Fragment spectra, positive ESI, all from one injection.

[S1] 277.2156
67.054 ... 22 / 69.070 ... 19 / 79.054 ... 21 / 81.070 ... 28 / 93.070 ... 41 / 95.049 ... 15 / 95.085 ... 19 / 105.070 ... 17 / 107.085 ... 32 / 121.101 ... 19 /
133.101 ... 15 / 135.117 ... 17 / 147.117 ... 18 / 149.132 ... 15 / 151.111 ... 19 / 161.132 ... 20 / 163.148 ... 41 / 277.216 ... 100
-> The ion is C18H29O2+. Elutes at 412 s.
Assigned peaks: m/z 67.054 C5H7+ | m/z 69.070 C5H9+ | m/z 79.054 C6H7+ | m/z 81.070 C6H9+ | m/z 93.070 C7H9+ | m/z 95.049 C6H7O+ | m/z 95.085 C7H11+ | m/z 105.070 C8H9+ | m/z 107.085 C8H11+ | m/z 121.101 C9H13+ | m/z 133.101 C10H13+ | m/z 135.117 C10H15+ | m/z 147.117 C11H15+ | m/z 149.132 C11H17+ | m/z 151.111 C10H15O+ | m/z 161.132 C12H17+ | m/z 163.148 C12H19+ | m/z 277.216 precursor

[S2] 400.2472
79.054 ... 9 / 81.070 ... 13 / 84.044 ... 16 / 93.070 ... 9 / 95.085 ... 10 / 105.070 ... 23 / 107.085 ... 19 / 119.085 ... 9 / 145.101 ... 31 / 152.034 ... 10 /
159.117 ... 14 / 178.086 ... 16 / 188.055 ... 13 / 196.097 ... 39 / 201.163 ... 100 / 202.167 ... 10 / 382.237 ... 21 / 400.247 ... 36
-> Putatively Altersetin (C24H33NO4, [M+H]+): CC=CC=CC1C=CC2CC(C)CCC2C1(C)C(O)=C1C(=O)C(C(C)O)N=C1O Could also be CC=CC=CC1C=CC2CC(C)CCC2C1(C)C(=O)c1c(O)[nH]c(C(C)O)c1O. Class: Organoheterocyclic compounds / Pyrrolines. Elutes at 413 s.
Assigned peaks: m/z 79.054 C6H7+ | m/z 81.070 C6H9+ | m/z 84.044 C4H6NO+ | m/z 93.070 C7H9+ | m/z 95.085 C7H11+ | m/z 105.070 C8H9+ | m/z 107.085 C8H11+ | m/z 119.085 C9H11+ | m/z 145.101 C11H13+ | m/z 152.034 C7H6NO3+ | m/z 159.117 C12H15+ | m/z 178.086 C10H12NO2+ | m/z 196.097 C10H14NO3+ | m/z 201.163 C15H21+ | m/z 382.237 C24H32NO3+ (H2O lost) | m/z 400.247 precursor

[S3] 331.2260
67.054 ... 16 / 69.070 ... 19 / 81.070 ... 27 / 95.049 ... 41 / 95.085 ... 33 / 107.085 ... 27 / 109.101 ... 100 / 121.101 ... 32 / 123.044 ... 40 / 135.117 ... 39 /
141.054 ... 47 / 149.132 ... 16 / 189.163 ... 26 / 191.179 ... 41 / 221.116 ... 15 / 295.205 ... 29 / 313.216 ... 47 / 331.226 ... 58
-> Likely formula C21H30O3 ([M+H]+, ion C21H31O3+). Elutes at 413 s.
Assigned peaks: m/z 67.054 C5H7+ | m/z 69.070 C5H9+ | m/z 81.070 C6H9+ | m/z 95.049 C6H7O+ | m/z 95.085 C7H11+ | m/z 107.085 C8H11+ | m/z 109.101 C8H13+ | m/z 121.101 C9H13+ | m/z 123.044 C7H7O2+ | m/z 135.117 C10H15+ | m/z 141.054 C7H9O3+ | m/z 149.132 C11H17+ | m/z 189.163 C14H21+ | m/z 191.179 C14H23+ | m/z 221.116 C13H17O3+ | m/z 295.205 C21H27O+ (2 H2O lost) | m/z 313.216 C21H29O2+ (H2O lost) | m/z 331.226 precursor

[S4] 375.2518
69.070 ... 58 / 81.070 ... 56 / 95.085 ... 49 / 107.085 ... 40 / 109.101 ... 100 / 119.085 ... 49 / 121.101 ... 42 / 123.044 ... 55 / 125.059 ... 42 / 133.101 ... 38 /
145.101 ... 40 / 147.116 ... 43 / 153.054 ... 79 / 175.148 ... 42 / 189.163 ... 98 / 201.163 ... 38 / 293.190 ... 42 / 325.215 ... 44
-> The ion is C23H35O4+. Likely class: Prenol lipids. Elutes at 415 s.
Assigned peaks: m/z 69.070 C5H9+ | m/z 81.070 C6H9+ | m/z 95.085 C7H11+ | m/z 107.085 C8H11+ | m/z 109.101 C8H13+ | m/z 119.085 C9H11+ | m/z 121.101 C9H13+ | m/z 123.044 C7H7O2+ | m/z 125.059 C7H9O2+ | m/z 133.101 C10H13+ | m/z 145.101 C11H13+ | m/z 147.116 C11H15+ | m/z 153.054 C8H9O3+ | m/z 175.148 C13H19+ | m/z 189.163 C14H21+ | m/z 201.163 C15H21+ | m/z 293.190 C21H25O+ (C2H10O3 lost) | m/z 325.215 C22H29O2+ (CH6O2 lost)

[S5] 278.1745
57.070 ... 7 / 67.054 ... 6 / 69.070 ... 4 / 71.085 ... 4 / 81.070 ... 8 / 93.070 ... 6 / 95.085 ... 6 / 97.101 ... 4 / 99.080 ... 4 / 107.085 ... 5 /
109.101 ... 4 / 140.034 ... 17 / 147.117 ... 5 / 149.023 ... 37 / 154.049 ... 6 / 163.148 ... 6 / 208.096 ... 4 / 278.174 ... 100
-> Likely formula C16H23NO3 ([M+H]+, ion C16H24NO3+). Elutes at 416 s.
Possible structures for C16H23NO3 [M+H]+ (probability): Cordypyridone B, C=CC1(C)CC(C)CC(C)C1c1c(O)ccn(O)c1=O: 0.17 | CC1CC(C)C2c3c(ccn(O)c3=O)OC(C)C2(C)C1: 0.08 | Asperpyridone A, COn1ccc2c(c1=O)C1C(C)CC(C)CC1C(C)O2: 0.04 | Hypocrellutin A, CC1CC(C)C2c3c(ccn(O)c3=O)OC(C)(C1)C2C: 0.04 | Methyl pyridoxatin, C=CC1CC(C)CC(C)C1c1c(O)ccn(OC)c1=O: 0.03 | not listed: 0.64
Assigned peaks: m/z 57.070 C4H9+ | m/z 67.054 C5H7+ | m/z 69.070 C5H9+ | m/z 71.085 C5H11+ | m/z 81.070 C6H9+ | m/z 93.070 C7H9+ | m/z 95.085 C7H11+ | m/z 97.101 C7H13+ | m/z 99.080 C6H11O+ | m/z 107.085 C8H11+ | m/z 109.101 C8H13+ | m/z 140.034 C6H6NO3+ | m/z 147.117 C11H15+ | m/z 149.023 C8H5O3+ | m/z 154.049 C7H8NO3+ | m/z 163.148 C12H19+ | m/z 208.096 C11H14NO3+ (C5H10 lost) | m/z 278.174 precursor

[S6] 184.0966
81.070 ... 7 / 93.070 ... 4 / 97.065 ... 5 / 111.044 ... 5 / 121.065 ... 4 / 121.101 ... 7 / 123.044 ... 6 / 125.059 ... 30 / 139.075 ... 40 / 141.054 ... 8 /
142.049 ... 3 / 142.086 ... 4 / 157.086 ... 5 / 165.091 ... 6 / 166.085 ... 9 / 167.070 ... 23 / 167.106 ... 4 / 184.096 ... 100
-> Likely formula C9H13NO3 ([M+H]+, ion C9H14NO3+). Elutes at 417 s.
Possible structures for C9H13NO3 [M+H]+ (probability): 3-Aipta, CC(=O)C1=C(O)C(C(C)C)NC1=O: 0.20 | not listed: 0.80
Assigned peaks: m/z 81.070 C6H9+ | m/z 93.070 C7H9+ (C2H5NO3 lost) | m/z 97.065 C6H9O+ (C3H5NO2 lost) | m/z 111.044 C6H7O2+ (C3H7NO lost) | m/z 121.065 C8H9O+ (CH5NO2 lost) | m/z 123.044 C7H7O2+ (C2H7NO lost) | m/z 125.059 C7H9O2+ (C2H5NO lost) | m/z 139.075 C8H11O2+ (CH3NO lost) | m/z 141.054 C7H9O3+ (C2H5N lost) | m/z 142.049 C6H8NO3+ (C3H6 lost) | m/z 142.086 C7H12NO2+ (C2H2O lost) | m/z 157.086 C8H13O3+ (HCN lost) | m/z 166.085 C9H12NO2+ (H2O lost) | m/z 167.070 C9H11O3+ (NH3 lost) | m/z 184.096 precursor

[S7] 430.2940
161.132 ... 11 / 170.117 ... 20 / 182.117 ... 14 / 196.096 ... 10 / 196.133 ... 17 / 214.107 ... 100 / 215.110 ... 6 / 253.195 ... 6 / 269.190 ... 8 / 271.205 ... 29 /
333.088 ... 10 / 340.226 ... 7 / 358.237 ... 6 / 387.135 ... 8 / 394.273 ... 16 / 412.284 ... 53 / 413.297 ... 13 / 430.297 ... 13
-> Likely formula C26H39NO4 ([M+H]+, ion C26H40NO4+). Elutes at 419 s.
Possible structures for C26H39NO4 [M+H]+ (probability): CCC(C)c1c(O)c(C(=O)C2C3C(C)CC(C)CC3C=CC2C2(C)OC2C)c(O)n1C: 0.46 | CC(C)CC1C(=O)C(=C(O)C2C3C(C)CC(C)CC3C=CC2C2(C)OC2C)C(=O)N1C: 0.15 | C=C(C(C)O)C1C=CC2CC(C)CC(C)C2C1C(O)=C1C(=O)C(C(C)CC)N(C)C1=O: 0.10 | CCC(C)C1C(=O)C2(C(=O)C3C4C(C)CC(C)CC4C=CC3C(C)(O)C2C)C(=O)N1C: 0.09 | not listed: 0.20
Assigned peaks: m/z 161.132 C12H17+ | m/z 170.117 C9H16NO2+ | m/z 182.117 C10H16NO2+ | m/z 196.096 C10H14NO3+ | m/z 196.133 C11H18NO2+ | m/z 214.107 C10H16NO4+ | m/z 253.195 C19H25+ | m/z 269.190 C19H25O+ | m/z 271.205 C19H27O+ | m/z 340.226 C22H30NO2+ (C4H10O2 lost) | m/z 358.237 C22H32NO3+ (C4H8O lost) | m/z 394.273 C26H36NO2+ (2 H2O lost) | m/z 412.284 C26H38NO3+ (H2O lost) | m/z 430.297 precursor

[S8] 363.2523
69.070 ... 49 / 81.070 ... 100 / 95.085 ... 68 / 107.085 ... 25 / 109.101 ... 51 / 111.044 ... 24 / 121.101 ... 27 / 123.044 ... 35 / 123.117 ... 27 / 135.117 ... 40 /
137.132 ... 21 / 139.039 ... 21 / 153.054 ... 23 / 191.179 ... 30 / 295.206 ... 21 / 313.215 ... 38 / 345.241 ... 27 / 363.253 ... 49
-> The ion is C22H35O4+. Likely class: Prenol lipids. Elutes at 419 s.
Assigned peaks: m/z 69.070 C5H9+ | m/z 81.070 C6H9+ | m/z 95.085 C7H11+ | m/z 107.085 C8H11+ | m/z 109.101 C8H13+ | m/z 111.044 C6H7O2+ | m/z 121.101 C9H13+ | m/z 123.044 C7H7O2+ | m/z 123.117 C9H15+ | m/z 135.117 C10H15+ | m/z 137.132 C10H17+ | m/z 139.039 C7H7O3+ | m/z 153.054 C8H9O3+ | m/z 191.179 C14H23+ | m/z 313.215 C21H29O2+ (CH6O2 lost) | m/z 345.241 C22H33O3+ (H2O lost) | m/z 363.253 precursor

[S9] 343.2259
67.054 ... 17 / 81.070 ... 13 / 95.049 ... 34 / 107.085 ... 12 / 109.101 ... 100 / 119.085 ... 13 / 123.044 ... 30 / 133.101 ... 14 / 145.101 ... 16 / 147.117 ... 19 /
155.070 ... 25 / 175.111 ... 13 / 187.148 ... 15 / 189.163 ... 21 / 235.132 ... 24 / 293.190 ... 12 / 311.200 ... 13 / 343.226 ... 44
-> The ion is C22H31O3+. Likely class: Prenol lipids. Elutes at 420 s.
Assigned peaks: m/z 67.054 C5H7+ | m/z 81.070 C6H9+ | m/z 95.049 C6H7O+ | m/z 107.085 C8H11+ | m/z 109.101 C8H13+ | m/z 119.085 C9H11+ | m/z 123.044 C7H7O2+ | m/z 133.101 C10H13+ | m/z 145.101 C11H13+ | m/z 147.117 C11H15+ | m/z 155.070 C8H11O3+ | m/z 175.111 C12H15O+ | m/z 187.148 C14H19+ | m/z 189.163 C14H21+ | m/z 235.132 C14H19O3+ | m/z 293.190 C21H25O+ (CH6O2 lost) | m/z 311.200 C21H27O2+ (CH4O lost) | m/z 343.226 precursor

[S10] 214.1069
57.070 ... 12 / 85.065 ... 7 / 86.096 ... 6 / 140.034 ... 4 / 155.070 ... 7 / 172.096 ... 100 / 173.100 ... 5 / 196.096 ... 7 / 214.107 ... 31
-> The ion is C10H16NO4+. Elutes at 421 s.
Assigned peaks: m/z 57.070 C4H9+ | m/z 85.065 C5H9O+ | m/z 86.096 C5H12N+ | m/z 140.034 C6H6NO3+ (C4H10O lost) | m/z 155.070 C8H11O3+ (C2H5NO lost) | m/z 172.096 C8H14NO3+ (C2H2O lost) | m/z 196.096 C10H14NO3+ (H2O lost) | m/z 214.107 precursor

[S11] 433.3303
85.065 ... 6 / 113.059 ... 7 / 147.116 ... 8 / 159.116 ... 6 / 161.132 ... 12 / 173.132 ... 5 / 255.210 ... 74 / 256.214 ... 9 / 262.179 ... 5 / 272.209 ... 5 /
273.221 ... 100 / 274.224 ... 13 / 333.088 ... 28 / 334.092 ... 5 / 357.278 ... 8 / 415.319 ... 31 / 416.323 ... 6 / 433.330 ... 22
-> The ion is C27H45O4+. Elutes at 421 s.
Assigned peaks: m/z 85.065 C5H9O+ | m/z 113.059 C6H9O2+ | m/z 147.116 C11H15+ | m/z 159.116 C12H15+ | m/z 161.132 C12H17+ | m/z 173.132 C13H17+ | m/z 255.210 C19H27+ | m/z 273.221 C19H29O+ | m/z 357.278 C24H37O2+ (C3H8O2 lost) | m/z 415.319 C27H43O3+ (H2O lost) | m/z 433.330 precursor

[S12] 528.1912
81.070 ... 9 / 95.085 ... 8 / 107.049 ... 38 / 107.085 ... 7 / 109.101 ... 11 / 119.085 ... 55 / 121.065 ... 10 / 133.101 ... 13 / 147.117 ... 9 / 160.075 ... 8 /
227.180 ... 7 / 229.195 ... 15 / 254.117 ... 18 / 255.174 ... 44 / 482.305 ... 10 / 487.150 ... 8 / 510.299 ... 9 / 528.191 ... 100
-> Level 4: C20H34NO15+. Elutes at 422 s.
Assigned peaks: m/z 81.070 C6H9+ | m/z 95.085 C7H11+ | m/z 107.049 C7H7O+ | m/z 107.085 C8H11+ | m/z 109.101 C8H13+ | m/z 119.085 C9H11+ | m/z 121.065 C8H9O+ | m/z 133.101 C10H13+ | m/z 147.117 C11H15+ | m/z 160.075 C10H10NO+ | m/z 227.180 C17H23+ | m/z 229.195 C17H25+ | m/z 254.117 C16H16NO2+ | m/z 255.174 C18H23O+ | m/z 528.191 precursor

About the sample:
Acquired on: Q Exactive
Method: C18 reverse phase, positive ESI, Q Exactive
Run type: pooled QC
Project: Chemical and Genetic Fungal Diversity
Keywords: LCMS, ALTERNARIA
MassIVE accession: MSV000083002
